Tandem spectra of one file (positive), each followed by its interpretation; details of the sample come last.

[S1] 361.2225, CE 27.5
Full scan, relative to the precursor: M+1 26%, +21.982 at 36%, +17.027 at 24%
57.071:3[C4H9+ (piece *CCCC)] 129.019:100[C5H5O4+] 157.013:8[C6H5O5+] 185.081:48[C9H13O4+] 189.076:3 245.139:7
Assignment: Neutral formula C18H32O7 ([M+H]+); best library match Tributyl citrate, SMILES CCCCOC(=O)CC(O)(CC(=O)OCCCC)C(=O)OCCCC. Belongs to Carboxylic acids and derivatives. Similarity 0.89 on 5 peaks. tR 23.6 min.

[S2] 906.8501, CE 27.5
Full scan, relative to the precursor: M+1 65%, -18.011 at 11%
67.055:17[C5H7+] 69.071:20[C5H9+] 71.086:28[C5H11+] 81.071:35[C6H9+] 83.086:32[C6H11+] 85.102:21[C6H13+] 95.086:51[C7H11+] 97.102:34[C7H13+] 109.102:35[C8H13+] 111.117:18[C8H15+] 121.102:10 123.117:19 125.133:5[C9H17+] 135.117:10 137.133:10[C10H17+] 149.133:6 151.148:5[C11H19+] 265.253:12[C18H33O+] 267.269:5[C18H35O+] 523.473:5[C33H63O4+] 551.504:12[C35H67O4+] 577.520:10[C37H69O4+] 579.535:5 605.551:100[C39H73O4+] 607.567:55 619.567:6[C40H75O4+] 633.582:29[C41H77O4+] 661.614:5[C43H81O4+]
Assignment: triacylglycerol; TG 54:1; C57H108O6; [M+NH4]+. tR 23.6 min.

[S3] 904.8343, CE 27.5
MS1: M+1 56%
67.055:19[C5H7+] 69.071:22[C5H9+] 71.086:20[C5H11+] 81.071:36[C6H9+] 83.086:32[C6H11+] 85.102:15[C6H13+] 93.070:6[C7H9+] 95.086:46[C7H11+] 97.102:29[C7H13+] 107.086:6[C8H11+] 109.102:29[C8H13+] 111.117:16[C8H15+] 121.102:20 123.117:16 135.117:19 137.133:8[C10H17+] 149.133:9 151.148:6[C11H19+] 165.164:4[C12H21+] 247.242:9[C18H31+] 265.253:22[C18H33O+] 339.290:4[C21H39O3+] 577.520:10[C37H69O4+] 603.536:60[C39H71O4+] 604.539:11 605.551:100 607.567:8 631.567:8
Assignment: [M+NH4]+ of TG 54:2, C57H106O6 (rule-based lipid annotation). tR 23.6 min.

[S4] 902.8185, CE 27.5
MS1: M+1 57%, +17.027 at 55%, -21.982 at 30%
67.055:16[C5H7+] 67.060:4 69.071:18[C5H9+] 71.086:6[C5H11+] 79.055:3 81.071:26[C6H9+] 83.086:23[C6H11+] 85.102:4[C6H13+] 93.070:5[C7H9+] 95.086:31[C7H11+] 97.102:19[C7H13+] 107.086:5[C8H11+] 109.102:19[C8H13+] 111.117:11[C8H15+] 121.102:19 123.117:8 135.117:18 137.133:5[C10H17+] 149.133:10 151.148:4[C11H19+] 163.148:4[C12H19+] 165.164:3 247.242:8[C18H31+] 265.253:22[C18H33O+] 339.290:6[C21H39O3+] 601.520:5 603.536:100[C39H71O4+] 605.549:5
Assignment: Lipid: TG 54:3 (C57H104O6, [M+NH4]+). tR 23.6 min.

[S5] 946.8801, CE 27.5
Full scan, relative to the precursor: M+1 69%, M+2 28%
67.055:34[C5H7+] 69.071:43[C5H9+] 71.086:28[C5H11+] 81.071:67[C6H9+] 83.086:68[C6H11+] 85.102:19[C6H13+] 95.086:93[C7H11+] 97.102:67[C7H13+] 109.102:63[C8H13+] 111.117:37[C8H15+] 121.102:26 123.117:36 125.133:11[C9H17+] 135.117:27 137.133:18[C10H17+] 149.133:13 151.148:11[C11H19+] 163.148:8[C12H19+] 247.242:10[C18H31+] 265.253:24[C18H33O+] 293.284:11[C20H37O+] 321.316:16[C22H41O+] 563.505:13[C36H67O4+] 591.536:78[C38H71O4+] 619.567:59[C40H75O4+] 631.567:26[C41H75O4+] 647.598:100[C42H79O4+] 659.598:66[C43H79O4+]
Assignment: triacylglycerol; TG 57:2; C60H112O6; [M+NH4]+. tR 23.6 min.

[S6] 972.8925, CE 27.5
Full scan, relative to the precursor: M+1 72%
69.071:31[C5H9+] 71.086:11[C5H11+] 81.071:45[C6H9+] 83.086:42[C6H11+] 85.102:7[C6H13+] 93.071:7[C7H9+] 95.086:55[C7H11+] 97.102:36[C7H13+] 107.086:8[C8H11+] 109.102:38[C8H13+] 111.117:18[C8H15+] 121.102:24 123.117:17 135.117:25 137.133:9[C10H17+] 149.133:12 151.148:7[C11H19+] 247.242:9[C18H31+] 265.253:25[C18H33O+] 335.331:9 575.504:6[C37H67O4+] 589.520:9 603.536:50[C39H71O4+] 617.551:11[C40H73O4+] 645.582:9[C42H77O4+] 659.598:9[C43H79O4+] 673.614:100[C44H81O4+] 675.630:6[C44H83O4+]
Assignment: Level 3: TG 59:3 | C62H114O6 | [M+NH4]+. tR 23.6 min.

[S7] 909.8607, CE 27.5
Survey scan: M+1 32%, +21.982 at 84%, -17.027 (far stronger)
67.055:34[C5H7+] 69.071:40[C5H9+] 71.086:61[C5H11+] 81.071:77[C6H9+] 83.086:66[C6H11+] 84.090:20 85.102:43[C6H13+] 95.086:100[C7H11+] 96.090:28 97.102:64[C7H13+] 109.102:65[C8H13+] 110.105:23 111.117:35[C8H15+] 121.102:20 123.117:39 553.511:21 580.538:22 603.536:27[C34H71N2O6+] 605.551:41[C34H73N2O6+] 606.555:37 607.559:78 608.563:80[C38H74NO4+] 609.574:33 610.576:28 625.517:33 627.533:43[C36H71N2O6+] 635.590:38 636.593:41
Assignment: Composition C56H113N2O6+; not identified further. This ion alone may not settle the call. Estimated probability 0.97. tR 23.6 min.

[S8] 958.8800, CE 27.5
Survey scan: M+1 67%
67.055:45[C5H7+] 69.071:35[C5H9+] 71.086:30[C5H11+] 81.071:87[C6H9+] 83.086:52[C6H11+] 85.102:24[C6H13+] 93.070:16[C7H9+] 95.086:100[C7H11+] 97.102:51[C7H13+] 107.086:15[C8H11+] 109.102:61[C8H13+] 111.117:25[C8H15+] 121.102:35 123.117:37 135.117:30 137.133:18[C10H17+] 149.133:17 163.148:11[C12H19+] 263.237:17[C18H31O+] 265.253:23 601.520:44[C39H69O4+] 603.536:30[C39H71O4+] 629.551:24[C41H73O4+] 631.567:28[C41H75O4+] 633.582:14[C41H77O4+] 657.583:20[C43H77O4+] 659.598:81[C43H79O4+] 661.614:65[C43H81O4+]
Assignment: [M+NH4]+ of TG 58:3, C61H112O6 (rule-based lipid annotation). tR 23.6 min.

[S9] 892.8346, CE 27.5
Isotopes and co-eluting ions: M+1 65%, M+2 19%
67.055:26[C5H7+] 69.071:29[C5H9+] 71.086:55[C5H11+] 81.071:59[C6H9+] 83.086:51[C6H11+] 85.102:42[C6H13+] 95.086:82[C7H11+] 97.102:49[C7H13+] 109.102:55[C8H13+] 111.117:26[C8H15+] 121.102:18 123.117:29 125.133:8[C9H17+] 135.117:18 137.133:14[C10H17+] 149.133:9 151.148:7[C11H19+] 239.237:7[C16H31O+] 247.242:7[C18H31+] 265.253:21[C18H33O+] 267.269:8[C18H35O+] 577.520:30[C37H69O4+] 579.536:19[C37H71O4+] 591.536:100[C38H71O4+] 593.551:90[C38H73O4+] 605.551:67[C39H73O4+] 607.567:8 619.567:46[C40H75O4+]
Assignment: Level 3: TG 53:1 | C56H106O6 | [M+NH4]+. tR 23.6 min.

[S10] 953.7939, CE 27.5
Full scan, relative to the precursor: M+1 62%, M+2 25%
67.055:25[C5H7+] 69.046:44 69.071:39[C5H9+] 71.086:43[C5H11+] 80.949:32 81.071:100[C6H9+] 83.086:46[C6H11+] 85.102:50[C6H13+] 95.086:84[C7H11+] 96.962:30 96.966:54 97.102:64[C7H13+] 105.980:24 105.983:31 107.086:31[C8H11+] 109.102:59[C8H13+] 121.102:38 123.117:36 135.117:25 137.133:24[C10H17+] 321.241:28 615.527:26 642.552:24 643.558:30 654.554:27 670.583:36 683.582:31 885.778:67
Assignment: Ion formula probably C59H110KO6+. tR 23.6 min.

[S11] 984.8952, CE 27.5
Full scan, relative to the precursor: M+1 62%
69.046:27 69.071:33[C5H9+] 71.086:20[C5H11+] 79.055:11[C6H7+] 81.071:91[C6H9+] 83.086:50[C6H11+] 85.102:17[C6H13+] 93.071:19[C7H9+] 95.086:100[C7H11+] 97.102:43[C7H13+] 107.086:18[C8H11+] 109.102:61[C8H13+] 111.117:22[C8H15+] 121.102:36 123.117:37 135.117:32 137.133:17[C10H17+] 149.133:20 263.237:17[C18H31O+] 265.253:19[C18H33O+] 349.347:14 599.505:13[C39H67O4+] 601.520:57[C39H69O4+] 603.536:14[C39H71O4+] 629.551:11 659.598:14[C43H79O4+] 685.614:61[C45H81O4+] 687.630:82[C45H83O4+]
Assignment: triacylglycerol; TG 60:4; C63H114O6; [M+NH4]+. tR 23.6 min.

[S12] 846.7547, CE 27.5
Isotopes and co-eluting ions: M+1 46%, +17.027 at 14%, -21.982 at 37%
67.055:47[C5H7+] 69.071:36[C5H9+] 71.086:27[C5H11+] 81.071:78[C6H9+] 83.086:53[C6H11+] 85.102:18[C6H13+] 93.071:17[C7H9+] 95.086:81[C7H11+] 96.963:12 97.102:44[C7H13+] 107.086:16[C8H11+] 109.102:55[C8H13+] 111.117:21[C8H15+] 121.102:48 123.117:34 135.117:40 137.133:20[C10H17+] 149.133:18 163.148:9[C12H19+] 237.222:27[C16H29O+] 263.237:12[C18H31O+] 265.253:19[C18H33O+] 547.473:100[C35H63O4+] 549.489:74[C35H65O4+] 573.489:51[C37H65O4+] 575.504:99[C37H67O4+] 601.520:25[C39H69O4+] 603.536:10[C39H71O4+]
Assignment: [M+NH4]+ of TG 50:3, C53H96O6 (rule-based lipid annotation). tR 23.6 min.

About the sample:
Organism or sample type: Homo sapiens
Instrument: Thermo Q Exactive Orbitrap
Study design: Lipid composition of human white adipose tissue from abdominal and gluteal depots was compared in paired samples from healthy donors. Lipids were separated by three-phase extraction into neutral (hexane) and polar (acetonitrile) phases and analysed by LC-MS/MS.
Run details: extract: hexane phase (neutral lipids); material: adipose tissue; clinical group: healthy; extraction phase: HEX; chromatography: Reversed phase; Thermo Accucore C18 (150 x 2.1mm,2.6um)
Project: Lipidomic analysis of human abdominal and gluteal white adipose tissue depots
